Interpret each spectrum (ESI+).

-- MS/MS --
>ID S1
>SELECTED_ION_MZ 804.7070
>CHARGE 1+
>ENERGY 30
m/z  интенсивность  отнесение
57.070  22  C4H9+
67.054  40  C5H7+
69.070  44  C5H9+
71.085  18  C5H11+
81.070  72  C6H9+
83.085  48  C6H11+
85.101  16  C6H13+
93.070  22  C7H9+
95.085  79  C7H11+
97.101  35  C7H13+
109.101  41  C8H13+
121.101  50  C9H13+
123.116  20  C9H15+
135.117  33  C10H15+
311.259  27
507.441  16
519.439  20  C33H59O4+
533.455  100  C34H61O4+
535.470  45  C34H63O4+
545.457  21  C35H61O4+
547.471  40  C35H63O4+
561.488  30  C36H65O4+
Result: Lipid: TG 47:3 (C50H90O6, [M+NH4]+). Retention time: 1437 s.

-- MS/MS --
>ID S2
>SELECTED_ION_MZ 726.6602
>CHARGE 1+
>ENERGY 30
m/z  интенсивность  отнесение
57.070  65  C4H9+
67.054  12  C5H7+
69.070  8  C5H9+
71.085  56  C5H11+
81.070  38  C6H9+
83.085  16  C6H11+
85.101  33  C6H13+
92.009  11
95.085  49  C7H11+
97.101  11  C7H13+
109.101  23  C8H13+
123.117  17  C9H15+
137.132  9  C10H17+
141.128  17  C9H17O+
155.143  10  C10H19O+
239.237  14  C16H31O+
355.666  8
439.377  18  C27H51O4+
453.392  100  C28H53O4+
467.406  33
537.489  19
551.504  31  C35H67O4+ (C9H21NO2 lost)
Result: Level 3: TG 41:0 | C44H84O6 | [M+NH4]+. Retention time: 1438 s.

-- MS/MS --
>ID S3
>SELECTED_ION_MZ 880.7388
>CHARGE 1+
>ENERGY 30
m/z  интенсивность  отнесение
67.054  33  C5H7+
69.070  26  C5H9+
81.070  54  C6H9+
83.086  37  C6H11+
91.055  26  C7H7+
92.008  77
93.070  30  C7H9+
95.086  68  C7H11+
97.101  33  C7H13+
119.086  26  C9H11+
121.101  39  C9H13+
123.117  22  C9H15+
131.085  28  C10H11+
135.117  59  C10H15+
149.133  24
149.958  26
254.052  24
535.474  100  C37H61NO+•
Result: Ion formula C56H98NO6+; adduct and structure open. Estimated probability 0.99. Retention time: 1439 s.

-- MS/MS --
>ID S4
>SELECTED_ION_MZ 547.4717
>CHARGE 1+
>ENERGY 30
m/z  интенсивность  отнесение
55.055  38  C4H7+
57.070  24  C4H9+
67.054  75  C5H7+
69.070  93  C5H9+
71.086  25  C5H11+
79.054  26  C6H7+
81.070  93  C6H9+
83.085  77  C6H11+
93.070  45  C7H9+
95.086  82  C7H11+
97.065  15  C6H9O+
97.101  69  C7H13+
107.086  36  C8H11+
109.101  52  C8H13+
121.101  63  C9H13+
123.117  33  C9H15+
135.116  76  C10H15+
149.133  26  C11H17+
200.180  17
237.221  36  C16H29O+
358.310  15
547.471  100  precursor
Result: Ion formula C35H63O4+; adduct and structure open. Class: Glycerolipids. Estimated probability 0.99. Retention time: 1441 s.

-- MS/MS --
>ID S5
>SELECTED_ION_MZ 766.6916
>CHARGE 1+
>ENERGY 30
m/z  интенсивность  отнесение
55.054  19  C4H7+
57.070  66  C4H9+
67.054  32  C5H7+
69.070  41  C5H9+
71.085  61  C5H11+
81.070  70  C6H9+
83.085  62  C6H11+
85.101  37  C6H13+
95.085  100  C7H11+
97.101  45  C7H13+
109.101  70  C8H13+
111.117  18  C8H15+
121.101  30  C9H13+
123.116  29  C9H15+
135.117  18  C10H15+
479.408  19  C30H55O4+
493.424  86  C31H57O4+
495.440  81  C31H59O4+
507.440  34  C32H59O4+
521.456  54  C33H61O4+
523.472  32  C33H63O4+
549.487  51  C35H65O4+
Result: Level 3: TG 44:1 | C47H88O6 | [M+NH4]+. Retention time: 1441 s.

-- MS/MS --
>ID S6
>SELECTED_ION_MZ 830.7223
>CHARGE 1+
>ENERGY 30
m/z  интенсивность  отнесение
67.054  72  C5H7+
69.070  54  C5H9+
79.054  20  C6H7+
81.070  100  C6H9+
83.085  54  C6H11+
92.012  23
93.070  36  C7H9+
95.085  89  C7H11+
97.101  43  C7H13+
107.085  26  C8H11+
109.101  53  C8H13+
121.101  62  C9H13+
123.117  27  C9H15+
135.116  47  C10H15+
149.132  27  C11H17+
237.220  26  C16H29O+
311.258  49
533.453  28
545.455  25  C35H61O4+
547.475  40
559.471  85  C36H63O4+
561.488  63  C36H65O4+
Result: triacylglycerol; TG 49:4; C52H92O6; [M+NH4]+. Only the total of carbons and double bonds is known. Retention time: 1441 s.

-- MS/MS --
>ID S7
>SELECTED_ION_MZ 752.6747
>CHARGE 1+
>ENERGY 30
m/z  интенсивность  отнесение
55.054  17  C4H7+
57.070  82  C4H9+
67.054  27  C5H7+
69.070  40  C5H9+
71.085  66  C5H11+
81.070  34  C6H9+
83.085  42  C6H11+
85.101  40  C6H13+
92.012  96
93.070  19  C7H9+
95.085  76  C7H11+
97.101  24  C7H13+
109.101  51  C8H13+
123.117  20  C9H15+
313.274  25  C19H37O3+
465.394  23  C29H53O4+
479.406  74
493.421  65
509.457  17  C32H61O4+
537.485  100  C34H65O4+
565.508  24
652.939  17
Result: Ion formula C46H90NO6+; adduct and structure open. Class: Glycerolipids. Estimated probability 0.99. Retention time: 1443 s.

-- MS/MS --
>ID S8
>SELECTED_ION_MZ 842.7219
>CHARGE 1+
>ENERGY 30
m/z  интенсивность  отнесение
67.054  72  C5H7+
69.070  58  C5H9+
71.086  44  C5H11+
81.070  98  C6H9+
83.085  35  C6H11+
91.054  43  C7H7+
92.008  62
92.014  35
93.069  42  C7H9+
95.085  100  C7H11+
97.101  30  C7H13+
105.070  37  C8H9+
109.101  63  C8H13+
117.070  33  C9H9+
119.085  51  C9H11+
121.101  48  C9H13+
133.100  41  C10H13+
135.117  42  C10H15+
145.100  38  C11H13+
203.179  54  C15H23+
521.456  89  C33H61O4+
575.499  26
Result: Ion formula C53H96NO6+; adduct and structure open. Class: Glycerolipids. Estimated probability 0.99. Retention time: 1443 s.

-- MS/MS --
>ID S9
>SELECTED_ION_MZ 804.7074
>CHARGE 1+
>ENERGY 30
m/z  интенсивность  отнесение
57.070  36  C4H9+
67.054  59  C5H7+
69.070  37  C5H9+
71.085  33  C5H11+
81.070  100  C6H9+
83.085  47  C6H11+
85.101  34  C6H13+
92.012  24
93.070  19  C7H9+
95.085  88  C7H11+
97.101  38  C7H13+
109.101  58  C8H13+
121.101  62  C9H13+
123.117  45  C9H15+
135.117  40  C10H15+
149.132  22  C11H17+
311.257  23  C19H35O3+
533.455  75  C34H61O4+
535.470  86  C34H63O4+
545.453  51
547.469  26  C35H63O4+
561.492  38
Result: [M+NH4]+ of TG 47:3, C50H90O6 (rule-based lipid annotation). Retention time: 1444 s.

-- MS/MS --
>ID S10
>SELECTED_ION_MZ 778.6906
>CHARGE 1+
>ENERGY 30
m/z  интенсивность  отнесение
57.070  65  C4H9+
67.054  79  C5H7+
69.070  39  C5H9+
71.085  56  C5H11+
81.070  81  C6H9+
83.085  62  C6H11+
85.101  51  C6H13+
92.010  58
93.069  27  C7H9+
95.085  100  C7H11+
97.101  48  C7H13+
109.101  56  C8H13+
121.101  54  C9H13+
123.117  30  C9H15+
135.117  58  C10H15+
149.131  28  C11H17+
505.424  55  C32H57O4+
507.440  68  C32H59O4+
519.439  48  C33H59O4+
535.469  94
549.485  31  C35H65O4+
563.498  33
Result: triacylglycerol; TG 45:2; C48H88O6; [M+NH4]+. Only the total of carbons and double bonds is known. Retention time: 1444 s.

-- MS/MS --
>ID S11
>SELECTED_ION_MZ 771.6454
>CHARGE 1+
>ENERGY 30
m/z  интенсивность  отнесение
57.070  15  C4H9+
58.920  6
64.006  7
66.946  7
71.085  12  C5H11+
81.070  11  C6H9+
83.085  11  C6H11+
83.113  7
92.010  16
95.085  18  C7H11+
123.117  10  C9H15+
177.922  7
201.758  8
216.921  9
439.369  8
495.440  15  C31H59O4+
517.424  23  C33H57O4+
521.451  13
543.437  20  C33H60NaO4+
771.643  100  precursor
Result: Ion formula probably C47H88NaO6+. Retention time: 1447 s.

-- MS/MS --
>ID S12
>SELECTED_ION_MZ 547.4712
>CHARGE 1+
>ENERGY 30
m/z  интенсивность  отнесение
55.054  39  C4H7+
57.070  17  C4H9+
67.054  52  C5H7+
69.070  74  C5H9+
71.085  12  C5H11+
79.054  16  C6H7+
81.070  100  C6H9+
83.085  59  C6H11+
92.010  17
93.069  25  C7H9+
95.085  77  C7H11+
97.101  44  C7H13+
107.086  23  C8H11+
109.101  35  C8H13+
111.080  12  C7H11O+
121.101  61  C9H13+
123.116  31  C9H15+
135.117  51  C10H15+
137.132  13  C10H17+
149.132  17  C11H17+
237.221  30  C16H29O+
547.471  80  precursor
Result: Ion formula C35H63O4+; adduct and structure open. Class: Glycerolipids. Estimated probability 0.99. Retention time: 1447 s.

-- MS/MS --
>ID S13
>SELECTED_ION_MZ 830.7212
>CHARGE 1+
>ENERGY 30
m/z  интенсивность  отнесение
67.054  44  C5H7+
69.070  59  C5H9+
71.086  31  C5H11+
79.054  31  C6H7+
81.070  91  C6H9+
83.085  50  C6H11+
85.101  34  C6H13+
92.009  21
93.070  62  C7H9+
95.085  100  C7H11+
97.101  57  C7H13+
107.085  41  C8H11+
109.101  56  C8H13+
111.117  22  C8H15+
121.101  66  C9H13+
123.117  23  C9H15+
135.116  56  C10H15+
299.257  27  C18H35O3+
311.258  33  C19H35O3+
535.474  66
559.473  45
561.484  52
Result: [M+NH4]+ of TG 49:4, C52H92O6 (rule-based lipid annotation). Retention time: 1449 s.

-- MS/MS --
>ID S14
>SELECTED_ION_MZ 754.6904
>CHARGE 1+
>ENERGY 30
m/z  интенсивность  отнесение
57.009  20
57.070  46  C4H9+
69.070  33  C5H9+
71.085  32  C5H11+
81.070  69  C6H9+
81.092  23
83.085  75  C6H11+
88.951  22
95.085  100  C7H11+
97.101  27  C7H13+
109.101  65  C8H13+
123.117  30  C9H15+
183.838  25
200.835  26
393.946  28
467.406  53
481.422  37
509.453  35
523.475  38
661.001  28
Result: Ion formula probably C46H92NO6+. Retention time: 1450 s.

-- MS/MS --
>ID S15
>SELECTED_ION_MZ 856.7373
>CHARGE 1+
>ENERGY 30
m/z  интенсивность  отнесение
67.054  58  C5H7+
69.070  51  C5H9+
79.054  42  C6H7+
80.948  22
81.070  100  C6H9+
83.085  54  C6H11+
92.009  37
93.069  52  C7H9+
95.085  93  C7H11+
97.101  37  C7H13+
107.085  51  C8H11+
109.101  48  C8H13+
111.117  24  C8H15+
121.101  95  C9H13+
123.117  26  C9H15+
135.117  50  C10H15+
237.220  29  C16H29O+
311.258  71  C19H35O3+
535.473  27  C34H63O4+
547.471  94  C35H63O4+
561.489  40
585.485  31  C38H65O4+
Result: Ion formula probably C54H98NO6+. Retention time: 1450 s.

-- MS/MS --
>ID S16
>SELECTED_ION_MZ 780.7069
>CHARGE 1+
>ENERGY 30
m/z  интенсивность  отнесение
57.070  48  C4H9+
67.054  32  C5H7+
69.070  51  C5H9+
71.085  41  C5H11+
81.070  75  C6H9+
83.085  84  C6H11+
85.101  29  C6H13+
95.085  99  C7H11+
97.101  54  C7H13+
109.101  81  C8H13+
111.117  26  C8H15+
121.101  31  C9H13+
123.116  40  C9H15+
135.117  27  C10H15+
493.424  54  C31H57O4+
507.437  86
509.458  100
521.454  44  C33H61O4+
535.474  38
537.492  26
549.484  56
563.500  39  C36H67O4+
Result: Level 3: TG 45:1 | C48H90O6 | [M+NH4]+. Retention time: 1451 s.

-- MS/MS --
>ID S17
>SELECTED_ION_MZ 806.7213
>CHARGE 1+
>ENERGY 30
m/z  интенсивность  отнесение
57.070  14  C4H9+
58.065  13
67.054  26  C5H7+
69.070  38  C5H9+
81.070  40  C6H9+
83.085  32  C6H11+
85.101  11  C6H13+
92.010  42
95.085  42  C7H11+
97.101  22  C7H13+
107.086  12  C8H11+
109.101  32  C8H13+
111.117  13  C8H15+
121.101  24  C9H13+
123.117  15  C9H15+
135.117  21  C10H15+
137.133  9  C10H17+
237.221  21  C16H29O+
507.439  8  C32H59O4+
521.454  15  C33H61O4+
535.471  100  C34H63O4+
547.471  48  C35H63O4+
Result: Ion formula C50H96NO6+; adduct and structure open. Class: Glycerolipids. Estimated probability 1.00. Retention time: 1451 s.

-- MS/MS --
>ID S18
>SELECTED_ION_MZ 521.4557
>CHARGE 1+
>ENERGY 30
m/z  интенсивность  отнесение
55.054  28  C4H7+
57.070  87  C4H9+
67.054  43  C5H7+
69.070  64  C5H9+
71.085  72  C5H11+
74.096  10
79.054  10  C6H7+
81.070  70  C6H9+
83.085  50  C6H11+
85.101  37  C6H13+
92.012  15
93.070  19  C7H9+
95.085  92  C7H11+
97.101  35  C7H13+
109.101  46  C8H13+
111.117  11  C8H15+
121.101  36  C9H13+
123.117  30  C9H15+
135.117  35  C10H15+
149.132  11  C11H17+
237.221  10  C16H29O+
521.454  100  precursor
Result: Ion formula C33H61O4+; adduct and structure open. Class: Glycerolipids. Estimated probability 0.99. Retention time: 1452 s.

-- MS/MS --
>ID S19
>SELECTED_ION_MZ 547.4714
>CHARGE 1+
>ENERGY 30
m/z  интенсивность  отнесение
55.054  33  C4H7+
57.070  25  C4H9+
67.054  57  C5H7+
69.070  81  C5H9+
71.085  21  C5H11+
81.070  96  C6H9+
83.085  67  C6H11+
92.008  59
93.070  32  C7H9+
95.085  69  C7H11+
97.101  58  C7H13+
107.085  26  C8H11+
109.101  40  C8H13+
111.117  19  C8H15+
121.101  64  C9H13+
123.117  21  C9H15+
135.117  54  C10H15+
137.133  19  C10H17+
149.132  18  C11H17+
237.220  42  C16H29O+
275.764  16
547.470  100  precursor
Result: Ion formula C35H63O4+; adduct and structure open. Estimated probability 0.99. Retention time: 1454 s.

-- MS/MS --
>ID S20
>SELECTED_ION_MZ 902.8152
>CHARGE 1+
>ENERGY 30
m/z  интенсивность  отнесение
74.096  8
85.101  6  C6H13+
88.112  3
92.008  4
102.128  100
Result: Ion formula C57H108NO6+; adduct and structure open. Class: Glycerolipids. Estimated probability 0.98. Retention time: 1455 s.

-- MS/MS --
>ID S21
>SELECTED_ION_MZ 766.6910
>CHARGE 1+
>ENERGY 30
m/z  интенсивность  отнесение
57.070  61  C4H9+
67.054  30  C5H7+
69.070  34  C5H9+
71.085  62  C5H11+
81.070  63  C6H9+
83.085  48  C6H11+
85.101  39  C6H13+
95.085  81  C7H11+
97.101  39  C7H13+
109.101  54  C8H13+
111.117  15  C8H15+
121.101  27  C9H13+
123.116  26  C9H15+
135.117  18  C10H15+
211.206  16
239.238  14
493.423  100  C31H57O4+
495.439  43  C31H59O4+
507.440  27  C32H59O4+
521.454  80  C33H61O4+
523.470  59  C33H63O4+
549.487  25  C35H65O4+
Result: Lipid: TG 44:1 (C47H88O6, [M+NH4]+). Retention time: 1455 s.

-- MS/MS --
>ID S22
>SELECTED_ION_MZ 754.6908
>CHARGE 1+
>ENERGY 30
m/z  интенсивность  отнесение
55.054  11  C4H7+
57.070  58  C4H9+
67.054  11  C5H7+
69.070  31  C5H9+
71.085  49  C5H11+
81.070  73  C6H9+
83.085  42  C6H11+
85.101  46  C6H13+
95.085  100  C7H11+
97.101  32  C7H13+
109.101  46  C8H13+
111.116  13  C8H15+
123.117  20  C9H15+
137.132  14  C10H17+
467.408  63  C29H55O4+
481.423  93  C30H57O4+
495.438  31
509.455  48  C32H61O4+
523.475  13
537.488  20  C34H65O4+
551.504  36
565.510  27
Result: triacylglycerol; TG 43:0; C46H88O6; [M+NH4]+. Retention time: 1456 s.

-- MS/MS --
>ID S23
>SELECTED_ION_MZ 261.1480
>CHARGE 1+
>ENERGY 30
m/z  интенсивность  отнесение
57.070  18  C4H9+
71.085  16  C5H11+ (C11H10O3 lost)
121.028  3
149.023  100  C8H5O3+ (C8H16 lost)
Result: Ion formula C16H21O3+; adduct and structure open. Class: Benzene and substituted derivatives. Estimated probability 1.00. Retention time: 1456 s.

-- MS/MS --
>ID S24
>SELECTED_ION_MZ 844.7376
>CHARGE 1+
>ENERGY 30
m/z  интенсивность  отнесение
67.054  36  C5H7+
69.070  34  C5H9+
79.054  11  C6H7+
81.070  60  C6H9+
83.085  38  C6H11+
93.069  17  C7H9+
95.085  62  C7H11+
97.101  26  C7H13+
107.086  18  C8H11+
109.101  27  C8H13+
111.117  12  C8H15+
121.101  36  C9H13+
123.116  19  C9H15+
135.116  27  C10H15+
137.132  12  C10H17+
149.132  14  C11H17+
237.220  20  C16H29O+
311.258  31  C19H35O3+
545.455  16  C35H61O4+
547.472  63  C35H63O4+
573.487  100  C37H65O4+
575.498  27
Result: triacylglycerol; TG 50:4; C53H94O6; [M+NH4]+. Retention time: 1457 s.

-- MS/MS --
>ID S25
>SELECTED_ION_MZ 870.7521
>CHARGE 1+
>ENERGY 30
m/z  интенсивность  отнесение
67.054  43  C5H7+
69.070  39  C5H9+
79.054  27  C6H7+
80.948  21
81.070  88  C6H9+
83.085  43  C6H11+
85.101  18  C6H13+
92.009  51
93.070  35  C7H9+
95.085  87  C7H11+
97.101  32  C7H13+
107.085  20  C8H11+
109.101  42  C8H13+
111.116  17  C8H15+
121.101  50  C9H13+
123.117  22  C9H15+
135.117  35  C10H15+
163.148  18  C12H19+
237.220  21
547.472  60  C35H63O4+
573.487  72  C37H65O4+
599.503  100  C39H67O4+
Result: Likely formula C55H96O6 ([M+NH4]+, ion C55H100NO6+). Class: Glycerolipids. Estimated probability 0.95. Retention time: 1457 s.

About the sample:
Source: Mus musculus
Acquired on: Thermo Q Exactive Orbitrap
Sample: strain: 3T3-L1; dose: 100 uM; time: 96 h; material: differentiated adipocytes (cultured cells); genotype: wild type; treatment: branched-chain fatty acid mix (iso-FA 16:0, iso-FA 17:0, anteiso-FA 17:0)
Dataset: Quantifying acyl-chain diversity in isobaric compound lipids containing monomethyl branched-chain fatty acids
